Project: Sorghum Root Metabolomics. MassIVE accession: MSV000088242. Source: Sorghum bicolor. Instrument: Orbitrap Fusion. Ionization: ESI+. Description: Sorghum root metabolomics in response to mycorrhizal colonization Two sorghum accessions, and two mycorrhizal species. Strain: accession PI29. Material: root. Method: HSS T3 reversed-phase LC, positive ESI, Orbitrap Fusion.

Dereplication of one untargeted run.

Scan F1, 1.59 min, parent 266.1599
m/z 266.1596; y 1000; annotation C11H24NO6+ precursor | m/z 104.1064; y 403; annotation C5H14NO+ loss of C6H10O5 | m/z 85.0279; y 46; annotation C4H5O2+ loss of C7H19NO4 | m/z 87.0434; y 45; annotation C4H7O2+ loss of C7H17NO4 | m/z 99.0435; y 31; annotation C5H7O2+ loss of C6H17NO4 | m/z 127.0384; y 27; annotation C6H7O3+ loss of C5H17NO3
Assignment: Composition C11H24NO6+; not identified further. Class: Organooxygen compounds.

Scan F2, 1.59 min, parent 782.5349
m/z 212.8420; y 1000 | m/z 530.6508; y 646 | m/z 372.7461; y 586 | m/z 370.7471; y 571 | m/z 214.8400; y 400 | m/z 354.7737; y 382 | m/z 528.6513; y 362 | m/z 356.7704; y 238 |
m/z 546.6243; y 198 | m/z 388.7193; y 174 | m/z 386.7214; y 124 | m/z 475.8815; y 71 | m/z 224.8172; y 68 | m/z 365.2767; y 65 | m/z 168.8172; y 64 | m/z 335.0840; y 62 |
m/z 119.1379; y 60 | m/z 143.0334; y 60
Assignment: No confident match or formula.

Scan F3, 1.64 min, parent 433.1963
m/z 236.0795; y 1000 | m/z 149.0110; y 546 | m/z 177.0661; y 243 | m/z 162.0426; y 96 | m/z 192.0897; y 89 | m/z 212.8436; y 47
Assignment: Not annotated.

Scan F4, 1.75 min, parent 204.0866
m/z 97.0279; y 1000; annotation C5H5O2+ loss of C3H9NO3 | m/z 96.0439; y 670; annotation C5H6NO+ loss of C3H8O4 | m/z 84.0440; y 381; annotation C4H6NO+ loss of C4H8O4 | m/z 126.0545; y 316; annotation C6H8NO2+ loss of C2H6O3 | m/z 114.0545; y 299; annotation C5H8NO2+ loss of C3H6O3 | m/z 138.0546; y 298; annotation C7H8NO2+ loss of CH6O3 | m/z 110.0595; y 170; annotation C6H8NO+ loss of C2H6O4 | m/z 85.0280; y 119; annotation C4H5O2+ loss of C4H9NO3 |
m/z 98.0595; y 103; annotation C5H8NO+ loss of C3H6O4 | m/z 144.0650; y 79; annotation C6H10NO3+ loss of C2H4O2 | m/z 109.0280; y 70; annotation C6H5O2+ loss of C2H9NO3 | m/z 81.0330; y 47; annotation C5H5O+ loss of C3H9NO4 | m/z 99.0435; y 43; annotation C5H7O2+ loss of C3H7NO3
Assignment: Composition C8H14NO5+; not identified further. Class: Organooxygen compounds.

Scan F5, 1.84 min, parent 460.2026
m/z 118.0857; y 1000; annotation C5H12NO2+ | m/z 212.0913; y 177; annotation C10H14NO4+ | m/z 165.0542; y 96; annotation C9H9O3+ | m/z 250.1221; y 75 | m/z 129.1016; y 71 | m/z 229.1182; y 68 | m/z 362.1754; y 61 | m/z 127.0387; y 51; annotation C6H7O3+ |
m/z 298.1107; y 48
Assignment: Composition C17H34NO13+; not identified further. Another ion of the same compound would help confirm this.

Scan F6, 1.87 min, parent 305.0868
m/z 143.0334; y 1000; annotation C6H7O4+ loss of C6H10O5 | m/z 85.0279; y 209; annotation C4H5O2+ | m/z 125.0228; y 110; annotation C6H5O3+ loss of C6H12O6 | m/z 126.0306; y 95 | m/z 97.0279; y 95; annotation C5H5O2+
Assignment: Likely formula C12H16O9 ([M+H]+, ion C12H17O9+).
Candidates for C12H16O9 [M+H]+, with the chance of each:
45% O=c1cc(COC2OC(CO)C(O)C(O)C2O)occ1O
4% O=c1cc(CO)occ1OC1OC(CO)C(O)C(O)C1O
51% not listed

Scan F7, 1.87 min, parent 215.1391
m/z 215.1390; y 1000; annotation C10H19N2O3+ precursor | m/z 112.0752; y 147; annotation C6H10NO+ loss of C4H9NO2 | m/z 116.0701; y 132; annotation C5H10NO2+ loss of C5H9NO | m/z 128.0701; y 130; annotation C6H10NO2+ loss of C4H9NO | m/z 156.0652; y 129; annotation C7H10NO3+ loss of C3H9N | m/z 98.0596; y 63; annotation C5H8NO+ loss of C5H11NO2 | m/z 114.0545; y 60; annotation C5H8NO2+ loss of C5H11NO | m/z 100.0751; y 50; annotation C5H10NO+ loss of C5H9NO2 |
m/z 118.0862; y 28; annotation C5H12NO2+ loss of C5H7NO | m/z 113.0344; y 26; annotation C4H5N2O2+ loss of C6H14O | m/z 130.0496; y 26; annotation C5H8NO3+ loss of C5H11N | m/z 84.0805; y 24; annotation C5H10N+ loss of C5H9NO3 | m/z 84.0440; y 24; annotation C4H6NO+ loss of C6H13NO2 | m/z 187.1427; y 21; annotation C9H19N2O2+ loss of CO | m/z 169.1005; y 17 | m/z 110.0598; y 16; annotation C6H8NO+ loss of C4H11NO2
Assignment: Composition C10H19N2O3+; not identified further. Class: Carboxylic acids and derivatives.

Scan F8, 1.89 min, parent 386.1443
m/z 123.0435; y 1000; annotation C7H7O2+ | m/z 165.0542; y 284; annotation C9H9O3+ | m/z 147.0437; y 79; annotation C9H7O2+ | m/z 316.7498; y 49 | m/z 178.0492; y 47; annotation C9H8NO3+ | m/z 249.9370; y 45
Assignment: Composition C17H24NO9+; not identified further.

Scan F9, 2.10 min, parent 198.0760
m/z 140.0463; y 1000; annotation C7H8O3+• | m/z 125.0228; y 341; annotation C6H5O3+ loss of C3H7NO | m/z 95.0486; y 305; annotation C6H7O+ loss of C3H5NO3 | m/z 105.0444; y 53
Assignment: Composition C9H12NO4+; not identified further. Class: Phenols.

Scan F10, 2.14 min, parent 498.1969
m/z 120.0802; y 1000; annotation C8H10N+ | m/z 166.0858; y 689; annotation C9H12NO2+ | m/z 149.0589; y 59; annotation C9H9O2+ | m/z 131.0489; y 44; annotation C9H7O+
Assignment: Composition C23H32NO11+; not identified further.

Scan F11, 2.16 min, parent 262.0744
m/z 174.0582; y 1000; annotation C7H12NO2S+ loss of C3H4O3 | m/z 203.0372; y 625; annotation C8H11O4S+ loss of C2H5NO | m/z 156.0476; y 370; annotation C7H10NOS+ loss of C3H6O4 | m/z 99.0439; y 275; annotation C5H7O2+ loss of C5H9NO3S | m/z 185.0268; y 192; annotation C8H9O3S+ loss of C2H7NO2 | m/z 146.0633; y 128; annotation C6H12NOS+ loss of C4H4O4 | m/z 220.0636; y 87; annotation C8H14NO4S+ loss of C2H2O | m/z 157.0318; y 64; annotation C7H9O2S+ loss of C3H7NO3 |
m/z 129.0367; y 63; annotation C6H9OS+ loss of C4H7NO4
Assignment: Likely formula C10H15NO5S ([M+H]+, ion C10H16NO5S+). Class: Carboxylic acids and derivatives.

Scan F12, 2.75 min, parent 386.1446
m/z 123.0435; y 1000; annotation C7H7O2+ | m/z 165.0541; y 390; annotation C9H9O3+ | m/z 147.0433; y 89; annotation C9H7O2+ | m/z 95.0483; y 50; annotation C6H7O+ | m/z 200.8625; y 45
Assignment: Composition C17H24NO9+; not identified further.

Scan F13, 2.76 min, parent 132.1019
m/z 86.0959; y 1000; annotation C5H12N+ loss of CH2O2 | m/z 95.0486; y 292 | m/z 104.0489; y 160 | m/z 105.0442; y 70
Assignment: Likely formula C6H13NO2 ([M+H]+, ion C6H14NO2+). Class: Carboxylic acids and derivatives.
Candidates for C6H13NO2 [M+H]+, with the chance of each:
24% Isoleucine, CCC(C)C(N)C(=O)O
3% Leucine, CC(C)CC(N)C(=O)O
73% not listed

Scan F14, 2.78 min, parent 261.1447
m/z 85.0279; y 1000; annotation C4H5O2+ loss of C7H16N2O3 | m/z 144.1010; y 78; annotation C7H14NO2+ loss of C4H7NO3 | m/z 145.0497; y 67; annotation C6H9O4+ loss of C5H12N2O | m/z 114.8547; y 63 | m/z 255.7832; y 60 | m/z 103.8913; y 45
Assignment: Composition C11H21N2O5+; not identified further.

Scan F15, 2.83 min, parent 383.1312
m/z 251.0886; y 1000; annotation C9H11N6O3+ loss of C5H8O4 | m/z 234.0618; y 575; annotation C9H8N5O3+ loss of C5H11NO4 | m/z 136.0612; y 393; annotation C5H6N5+ | m/z 205.0828; y 117; annotation C8H9N6O+ loss of C6H10O6 | m/z 192.0510; y 112; annotation C7H6N5O2+ loss of C7H13NO5 | m/z 188.0564; y 81; annotation C8H6N5O+ loss of C6H13NO6
Assignment: Likely formula C14H18N6O7 ([M+H]+, ion C14H19N6O7+). Class: Purine nucleosides.
Candidates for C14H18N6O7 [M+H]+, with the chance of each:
20% NC(=O)CC(Nc1ncnc2c1ncn2C1OC(CO)C(O)C1O)C(=O)O (in silico)
5% NC(CC(=O)O)C(=O)Nc1ncnc2c1ncn2C1OC(CO)C(O)C1O
75% not listed

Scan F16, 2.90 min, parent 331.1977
m/z 130.0494; y 1000; annotation C5H8NO3+ | m/z 86.0959; y 393; annotation C5H12N+ | m/z 147.0760; y 381; annotation C5H11N2O3+ loss of C9H16N2O2 | m/z 157.1330; y 292; annotation C8H17N2O+ loss of C6H10N2O4 | m/z 84.0440; y 144; annotation C4H6NO+ | m/z 101.0704; y 71; annotation C4H9N2O+ | m/z 209.0677; y 61 | m/z 210.0212; y 53
Assignment: Likely formula C14H26N4O5 ([M+H]+, ion C14H27N4O5+). Class: Polypeptides.
Candidates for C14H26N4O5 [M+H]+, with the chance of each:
25% Ala-Leu-Gln, CC(C)CC(NC(=O)C(C)N)C(=O)NC(CCC(N)=O)C(=O)O
11% Ala-Ile-Gln, CCC(C)C(NC(=O)C(C)N)C(=O)NC(CCC(N)=O)C(=O)O
64% not listed

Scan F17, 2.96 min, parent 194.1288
m/z 194.1290; y 1000; annotation C10H16N3O+ precursor | m/z 176.1182; y 534; annotation C10H14N3+ loss of H2O | m/z 135.0437; y 322 | m/z 107.0488; y 63; annotation C7H7O+ loss of C3H9N3 | m/z 148.0991; y 26 | m/z 151.0865; y 23; annotation C8H11N2O+ loss of C2H5N
Assignment: Composition C10H16N3O+; not identified further.

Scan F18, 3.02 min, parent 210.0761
m/z 122.0595; y 1000; annotation C7H8NO+ loss of C3H4O3 | m/z 94.0646; y 288; annotation C6H8N+ loss of C4H4O4 | m/z 106.0646; y 211; annotation C7H8N+ loss of C3H4O4 | m/z 150.0544; y 186; annotation C8H8NO2+ loss of C2H4O2 | m/z 140.0702; y 162; annotation C7H10NO2+ loss of C3H2O2 | m/z 182.0803; y 117; annotation C9H12NO3+ loss of CO | m/z 118.0649; y 105; annotation C8H8N+ loss of C2H4O4 | m/z 164.0705; y 83; annotation C9H10NO2+ loss of CH2O2 |
m/z 166.0865; y 80; annotation C9H12NO2+ loss of CO2 | m/z 148.0747; y 60; annotation C9H10NO+ loss of CH2O3 | m/z 107.0721; y 53 | m/z 85.9166; y 50 | m/z 88.0060; y 49 | m/z 171.0756; y 44
Assignment: Likely formula C10H11NO4 ([M+H]+, ion C10H12NO4+).

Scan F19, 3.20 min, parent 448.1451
m/z 286.0919; y 1000; annotation C12H16NO7+ loss of C6H10O5 | m/z 124.0388; y 773; annotation C6H6NO2+ | m/z 268.0815; y 271; annotation C12H14NO6+ loss of C6H12O6 | m/z 250.0704; y 239; annotation C12H12NO5+ loss of C6H14O7 | m/z 106.0283; y 213; annotation C6H4NO+ | m/z 127.0384; y 193; annotation C6H7O3+ | m/z 85.0280; y 95; annotation C4H5O2+ | m/z 109.0278; y 64; annotation C6H5O2+ |
m/z 81.0333; y 44; annotation C5H5O+ | m/z 97.0279; y 43; annotation C5H5O2+ | m/z 181.1411; y 41
Assignment: Likely formula C18H25NO12 ([M+H]+, ion C18H26NO12+).
Candidates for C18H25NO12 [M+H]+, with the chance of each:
16% O=C(OCC1OC(OC2(CO)OC(CO)C(O)C2O)C(O)C(O)C1O)c1cccnc1 (in silico)
5% O=C(OCC1OC(OC2OC(CO)C(O)C(O)C2O)C(O)C(O)C1O)c1cccnc1 (in silico)
79% not listed

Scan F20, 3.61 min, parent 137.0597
m/z 121.0278; y 1000; annotation C7H5O2+ loss of CH4 | m/z 137.0592; y 216; annotation C8H9O2+ precursor | m/z 94.0408; y 146; annotation C6H6O+• | m/z 122.0356; y 136; annotation C7H6O2+• | m/z 107.0485; y 114; annotation C7H7O+ loss of CH2O | m/z 91.0537; y 110; annotation C7H7+ loss of CH2O2 | m/z 109.0643; y 48; annotation C7H9O+ loss of CO | m/z 81.0694; y 48; annotation C6H9+ loss of C2O2
Assignment: Likely formula C8H8O2 ([M+H]+, ion C8H9O2+).
Candidates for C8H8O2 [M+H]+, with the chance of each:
14% 4-Hydroxyphenylacetaldehyde, O=CCc1ccc(O)cc1
3% 2'-Hydroxyacetophenone, CC(=O)c1ccccc1O
3% 2-Methoxybenzaldehyde, COc1ccccc1C=O
80% not listed
